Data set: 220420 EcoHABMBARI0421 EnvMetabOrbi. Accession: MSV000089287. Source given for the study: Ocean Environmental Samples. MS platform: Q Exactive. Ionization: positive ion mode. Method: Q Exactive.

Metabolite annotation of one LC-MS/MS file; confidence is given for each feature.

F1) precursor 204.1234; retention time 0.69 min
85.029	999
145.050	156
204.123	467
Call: Composition C9H18NO4+; not identified further. Likely class: Carboxylic acids and derivatives.
Peak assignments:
- 85.029 C4H5O2+
- 145.050 C6H9O4+
- 204.123 C9H18NO4+ (precursor)

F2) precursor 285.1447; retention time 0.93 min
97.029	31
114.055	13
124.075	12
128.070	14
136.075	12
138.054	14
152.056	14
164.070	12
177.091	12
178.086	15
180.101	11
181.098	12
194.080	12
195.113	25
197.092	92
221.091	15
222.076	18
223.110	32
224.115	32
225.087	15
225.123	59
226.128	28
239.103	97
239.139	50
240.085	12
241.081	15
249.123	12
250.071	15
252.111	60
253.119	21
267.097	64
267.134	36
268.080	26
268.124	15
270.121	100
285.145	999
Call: Likely formula C13H20N2O5 ([M+H]+, ion C13H21N2O5+). Likely class: Carboxylic acids and derivatives.
Candidates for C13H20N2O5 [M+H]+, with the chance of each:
- 44% Palythene, CC=CN=C1CC(O)(CO)CC(NCC(=O)O)=C1OC
- 56% something else
Peak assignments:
- 97.029 C5H5O2+
- 114.055 C5H8NO2+
- 124.075 C7H10NO+
- 128.070 C6H10NO2+
- 136.075 C8H10NO+
- 138.054 C7H8NO2+
- 152.056 C4H10NO5+
- 164.070 C9H10NO2+
- 177.091 C11H13O2+
- 178.086 C10H12NO2+
- 180.101 C10H14NO2+
- 181.098 C9H13N2O2+
- 195.113 C10H15N2O2+
- 197.092 C9H13N2O3+
- 222.076 C11H12NO4+
- 224.115 C11H16N2O3+•
- 225.087 C10H13N2O4+
- 225.123 C11H17N2O3+
- 239.103 C11H15N2O4+
- 239.139 C12H19N2O3+
- 249.123 C13H17N2O3+
- 252.111 C12H16N2O4+•
- 253.119 C12H17N2O4+
- 267.134 C13H19N2O4+
- 270.121 C12H18N2O5+•
- 285.145 C13H21N2O5+ (precursor)

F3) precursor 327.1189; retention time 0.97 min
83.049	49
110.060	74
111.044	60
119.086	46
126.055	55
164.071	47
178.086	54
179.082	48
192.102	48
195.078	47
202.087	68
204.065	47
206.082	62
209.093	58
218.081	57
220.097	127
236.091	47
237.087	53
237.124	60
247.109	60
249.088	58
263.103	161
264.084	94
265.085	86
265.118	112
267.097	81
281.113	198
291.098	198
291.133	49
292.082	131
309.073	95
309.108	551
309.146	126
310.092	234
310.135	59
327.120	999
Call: Composition C14H19N2O7+; not identified further.
Peak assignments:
- 83.049 C5H7O+
- 110.060 C6H8NO+
- 111.044 C6H7O2+
- 119.086 C9H11+
- 126.055 C6H8NO2+
- 164.071 C9H10NO2+
- 178.086 C10H12NO2+
- 179.082 C9H11N2O2+
- 192.102 C11H14NO2+
- 195.078 C9H11N2O3+
- 202.087 C12H12NO2+
- 204.065 C11H10NO3+
- 206.082 C11H12NO3+
- 209.093 C10H13N2O3+
- 218.081 C12H12NO3+
- 220.097 C12H14NO3+
- 236.091 C12H14NO4+
- 237.087 C11H13N2O4+
- 237.124 C12H17N2O3+
- 247.109 C13H15N2O3+
- 249.088 C12H13N2O4+
- 263.103 C13H15N2O4+
- 265.118 C13H17N2O4+
- 267.097 C12H15N2O5+
- 281.113 C13H17N2O5+
- 291.098 C14H15N2O5+
- 292.082 C14H14NO6+
- 309.108 C14H17N2O6+
- 310.092 C14H16NO7+
- 327.120 C14H19N2O7+ (precursor)

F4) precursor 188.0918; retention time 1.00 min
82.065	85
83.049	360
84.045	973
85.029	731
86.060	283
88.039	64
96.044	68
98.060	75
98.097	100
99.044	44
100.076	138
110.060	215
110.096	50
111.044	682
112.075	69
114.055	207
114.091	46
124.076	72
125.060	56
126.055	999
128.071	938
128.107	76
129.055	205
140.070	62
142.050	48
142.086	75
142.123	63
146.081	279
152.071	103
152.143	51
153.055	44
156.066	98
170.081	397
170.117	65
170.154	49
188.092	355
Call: Composition C8H14NO4+; not identified further. Likely class: Organooxygen compounds.
Peak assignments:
- 82.065 C5H8N+
- 83.049 C5H7O+
- 84.045 C4H6NO+
- 85.029 C4H5O2+
- 86.060 C4H8NO+
- 88.039 C3H6NO2+
- 96.044 C5H6NO+
- 98.060 C5H8NO+
- 98.097 C6H12N+
- 99.044 C5H7O2+
- 100.076 C5H10NO+
- 110.060 C6H8NO+
- 110.096 C7H12N+
- 111.044 C6H7O2+
- 112.075 C6H10NO+
- 114.055 C5H8NO2+
- 114.091 C6H12NO+
- 124.076 C7H10NO+
- 125.060 C7H9O2+
- 126.055 C6H8NO2+
- 128.071 C6H10NO2+
- 129.055 C6H9O3+
- 140.070 C7H10NO2+
- 142.050 C6H8NO3+
- 142.086 C7H12NO2+
- 146.081 C6H12NO3+
- 152.071 C8H10NO2+
- 153.055 C8H9O3+
- 156.066 C7H10NO3+
- 170.081 C8H12NO3+
- 188.092 C8H14NO4+ (precursor)

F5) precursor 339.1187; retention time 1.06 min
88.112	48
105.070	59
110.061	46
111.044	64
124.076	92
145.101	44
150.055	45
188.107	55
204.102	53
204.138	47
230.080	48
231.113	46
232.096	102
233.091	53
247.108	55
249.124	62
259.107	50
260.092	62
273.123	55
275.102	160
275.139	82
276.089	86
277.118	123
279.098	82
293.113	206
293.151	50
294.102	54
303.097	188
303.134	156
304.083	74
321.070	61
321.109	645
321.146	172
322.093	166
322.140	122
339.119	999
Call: Likely formula C15H18N2O7 ([M+H]+, ion C15H19N2O7+).
Peak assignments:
- 88.112 C5H14N+
- 105.070 C8H9+
- 110.061 C6H8NO+
- 111.044 C6H7O2+
- 124.076 C7H10NO+
- 145.101 C11H13+
- 150.055 C8H8NO2+
- 188.107 C12H14NO+
- 204.102 C12H14NO2+
- 204.138 C13H18NO+
- 231.113 C13H15N2O2+
- 232.096 C13H14NO3+
- 233.091 C12H13N2O3+
- 247.108 C13H15N2O3+
- 249.124 C13H17N2O3+
- 259.107 C14H15N2O3+
- 260.092 C14H14NO4+
- 275.102 C14H15N2O4+
- 277.118 C14H17N2O4+
- 279.098 C13H15N2O5+
- 293.113 C14H17N2O5+
- 303.097 C15H15N2O5+
- 304.083 C15H14NO6+
- 321.109 C15H17N2O6+
- 322.093 C15H16NO7+
- 339.119 C15H19N2O7+ (precursor)

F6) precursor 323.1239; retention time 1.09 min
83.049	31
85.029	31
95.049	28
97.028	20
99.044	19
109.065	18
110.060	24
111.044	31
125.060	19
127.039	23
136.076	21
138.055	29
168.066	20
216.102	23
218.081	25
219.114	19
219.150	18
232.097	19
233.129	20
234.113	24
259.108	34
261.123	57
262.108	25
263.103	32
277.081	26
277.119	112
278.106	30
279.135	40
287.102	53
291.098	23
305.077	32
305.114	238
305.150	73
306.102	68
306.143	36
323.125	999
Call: Composition C15H19N2O6+; not identified further.
Peak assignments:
- 83.049 C5H7O+
- 85.029 C4H5O2+
- 95.049 C6H7O+
- 97.028 C5H5O2+
- 99.044 C5H7O2+
- 109.065 C7H9O+
- 110.060 C6H8NO+
- 111.044 C6H7O2+
- 125.060 C7H9O2+
- 127.039 C6H7O3+
- 136.076 C8H10NO+
- 138.055 C7H8NO2+
- 168.066 C8H10NO3+
- 216.102 C13H14NO2+
- 218.081 C12H12NO3+
- 219.114 C12H15N2O2+
- 232.097 C13H14NO3+
- 233.129 C13H17N2O2+
- 234.113 C13H16NO3+
- 259.108 C14H15N2O3+
- 261.123 C14H17N2O3+
- 262.108 C14H16NO4+
- 263.103 C13H15N2O4+
- 277.119 C14H17N2O4+
- 279.135 C14H19N2O4+
- 287.102 C15H15N2O4+
- 291.098 C14H15N2O5+
- 305.114 C15H17N2O5+
- 323.125 C15H19N2O6+ (precursor)

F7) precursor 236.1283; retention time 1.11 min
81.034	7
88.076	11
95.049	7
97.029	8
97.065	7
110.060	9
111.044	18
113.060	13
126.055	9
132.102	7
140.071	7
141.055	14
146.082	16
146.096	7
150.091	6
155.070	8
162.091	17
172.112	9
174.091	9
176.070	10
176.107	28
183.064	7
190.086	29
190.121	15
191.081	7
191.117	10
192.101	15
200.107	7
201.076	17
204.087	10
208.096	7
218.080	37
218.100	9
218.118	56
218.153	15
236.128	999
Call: Composition C13H18NO3+; not identified further.
Peak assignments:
- 81.034 C5H5O+
- 88.076 C4H10NO+
- 95.049 C6H7O+
- 97.029 C5H5O2+
- 97.065 C6H9O+
- 110.060 C6H8NO+
- 111.044 C6H7O2+
- 113.060 C6H9O2+
- 126.055 C6H8NO2+
- 132.102 C6H14NO2+
- 140.071 C7H10NO2+
- 141.055 C7H9O3+
- 146.082 C6H12NO3+
- 146.096 C10H12N+
- 150.091 C9H12NO+
- 155.070 C8H11O3+
- 162.091 C10H12NO+
- 172.112 C12H14N+
- 174.091 C11H12NO+
- 176.070 C10H10NO2+
- 176.107 C11H14NO+
- 190.086 C11H12NO2+
- 192.101 C11H14NO2+
- 200.107 C13H14NO+
- 208.096 C11H14NO3+
- 218.118 C13H16NO2+
- 236.128 C13H18NO3+ (precursor)

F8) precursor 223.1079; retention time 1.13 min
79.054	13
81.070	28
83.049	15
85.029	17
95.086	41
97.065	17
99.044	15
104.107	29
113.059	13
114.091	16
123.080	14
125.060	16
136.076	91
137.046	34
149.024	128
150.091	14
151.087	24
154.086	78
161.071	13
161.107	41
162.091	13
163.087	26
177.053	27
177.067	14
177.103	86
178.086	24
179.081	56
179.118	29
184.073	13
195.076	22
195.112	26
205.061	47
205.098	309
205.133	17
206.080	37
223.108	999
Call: Composition C11H15N2O3+; not identified further.
Peak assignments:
- 79.054 C6H7+
- 81.070 C6H9+
- 83.049 C5H7O+
- 85.029 C4H5O2+
- 95.086 C7H11+
- 97.065 C6H9O+
- 99.044 C5H7O2+
- 113.059 C6H9O2+
- 114.091 C6H12NO+
- 123.080 C8H11O+
- 125.060 C7H9O2+
- 136.076 C8H10NO+
- 149.024 C8H5O3+
- 150.091 C9H12NO+
- 151.087 C8H11N2O+
- 154.086 C8H12NO2+
- 161.071 C9H9N2O+
- 161.107 C10H13N2+
- 162.091 C10H12NO+
- 163.087 C9H11N2O+
- 177.067 C9H9N2O2+
- 177.103 C10H13N2O+
- 178.086 C10H12NO2+
- 179.081 C9H11N2O2+
- 179.118 C10H15N2O+
- 195.076 C9H11N2O3+
- 195.112 C10H15N2O2+
- 205.098 C11H13N2O2+
- 223.108 C11H15N2O3+ (precursor)

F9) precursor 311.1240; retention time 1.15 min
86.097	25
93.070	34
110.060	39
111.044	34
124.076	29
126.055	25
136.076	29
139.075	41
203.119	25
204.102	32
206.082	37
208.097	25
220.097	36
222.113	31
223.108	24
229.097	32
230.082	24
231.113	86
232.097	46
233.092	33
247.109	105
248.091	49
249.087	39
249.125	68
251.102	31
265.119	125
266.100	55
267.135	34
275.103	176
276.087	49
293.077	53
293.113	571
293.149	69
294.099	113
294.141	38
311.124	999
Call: Likely formula C14H18N2O6 ([M+H]+, ion C14H19N2O6+).
Peak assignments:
- 86.097 C5H12N+
- 93.070 C7H9+
- 110.060 C6H8NO+
- 111.044 C6H7O2+
- 124.076 C7H10NO+
- 126.055 C6H8NO2+
- 136.076 C8H10NO+
- 139.075 C8H11O2+
- 204.102 C12H14NO2+
- 206.082 C11H12NO3+
- 208.097 C11H14NO3+
- 220.097 C12H14NO3+
- 222.113 C12H16NO3+
- 223.108 C11H15N2O3+
- 229.097 C13H13N2O2+
- 230.082 C13H12NO3+
- 231.113 C13H15N2O2+
- 232.097 C13H14NO3+
- 233.092 C12H13N2O3+
- 248.091 C13H14NO4+
- 249.087 C12H13N2O4+
- 251.102 C12H15N2O4+
- 265.119 C13H17N2O4+
- 267.135 C13H19N2O4+
- 275.103 C14H15N2O4+
- 276.087 C14H14NO5+
- 293.113 C14H17N2O5+
- 311.124 C14H19N2O6+ (precursor)

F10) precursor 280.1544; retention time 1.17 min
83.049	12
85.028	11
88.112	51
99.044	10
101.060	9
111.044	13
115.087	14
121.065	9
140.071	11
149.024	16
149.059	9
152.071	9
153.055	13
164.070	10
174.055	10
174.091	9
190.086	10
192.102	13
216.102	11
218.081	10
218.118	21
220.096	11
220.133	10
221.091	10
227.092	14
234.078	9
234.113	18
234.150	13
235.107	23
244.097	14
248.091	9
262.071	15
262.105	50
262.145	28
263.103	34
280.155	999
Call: Composition C15H22NO4+; not identified further.
Peak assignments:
- 83.049 C5H7O+
- 85.028 C4H5O2+
- 88.112 C5H14N+
- 99.044 C5H7O2+
- 101.060 C5H9O2+
- 111.044 C6H7O2+
- 121.065 C8H9O+
- 140.071 C7H10NO2+
- 149.024 C8H5O3+
- 149.059 C9H9O2+
- 152.071 C8H10NO2+
- 153.055 C8H9O3+
- 164.070 C9H10NO2+
- 174.091 C11H12NO+
- 190.086 C11H12NO2+
- 192.102 C11H14NO2+
- 216.102 C13H14NO2+
- 218.081 C12H12NO3+
- 218.118 C13H16NO2+
- 220.096 C12H14NO3+
- 220.133 C13H18NO2+
- 234.113 C13H16NO3+
- 280.155 C15H22NO4+ (precursor)

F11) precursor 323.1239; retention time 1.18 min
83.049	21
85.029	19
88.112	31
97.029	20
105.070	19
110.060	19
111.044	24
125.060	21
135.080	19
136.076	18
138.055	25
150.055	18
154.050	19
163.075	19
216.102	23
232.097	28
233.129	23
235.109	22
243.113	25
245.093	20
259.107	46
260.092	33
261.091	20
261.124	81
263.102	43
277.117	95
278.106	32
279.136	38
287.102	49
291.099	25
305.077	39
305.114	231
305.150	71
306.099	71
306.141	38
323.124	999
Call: Composition C15H19N2O6+; not identified further.
Peak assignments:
- 83.049 C5H7O+
- 85.029 C4H5O2+
- 88.112 C5H14N+
- 97.029 C5H5O2+
- 105.070 C8H9+
- 110.060 C6H8NO+
- 111.044 C6H7O2+
- 125.060 C7H9O2+
- 135.080 C9H11O+
- 136.076 C8H10NO+
- 138.055 C7H8NO2+
- 150.055 C8H8NO2+
- 154.050 C7H8NO3+
- 163.075 C10H11O2+
- 216.102 C13H14NO2+
- 232.097 C13H14NO3+
- 233.129 C13H17N2O2+
- 243.113 C14H15N2O2+
- 259.107 C14H15N2O3+
- 260.092 C14H14NO4+
- 261.124 C14H17N2O3+
- 263.102 C13H15N2O4+
- 291.099 C14H15N2O5+
- 305.114 C15H17N2O5+
- 323.124 C15H19N2O6+ (precursor)

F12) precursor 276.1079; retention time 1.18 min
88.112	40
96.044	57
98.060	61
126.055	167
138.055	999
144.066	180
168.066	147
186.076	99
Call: Composition C11H18NO7+; not identified further. Likely class: Organooxygen compounds.
Peak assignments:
- 88.112 C5H14N+
- 96.044 C5H6NO+
- 98.060 C5H8NO+
- 126.055 C6H8NO2+
- 138.055 C7H8NO2+
- 144.066 C6H10NO3+
- 168.066 C8H10NO3+
- 186.076 C8H12NO4+
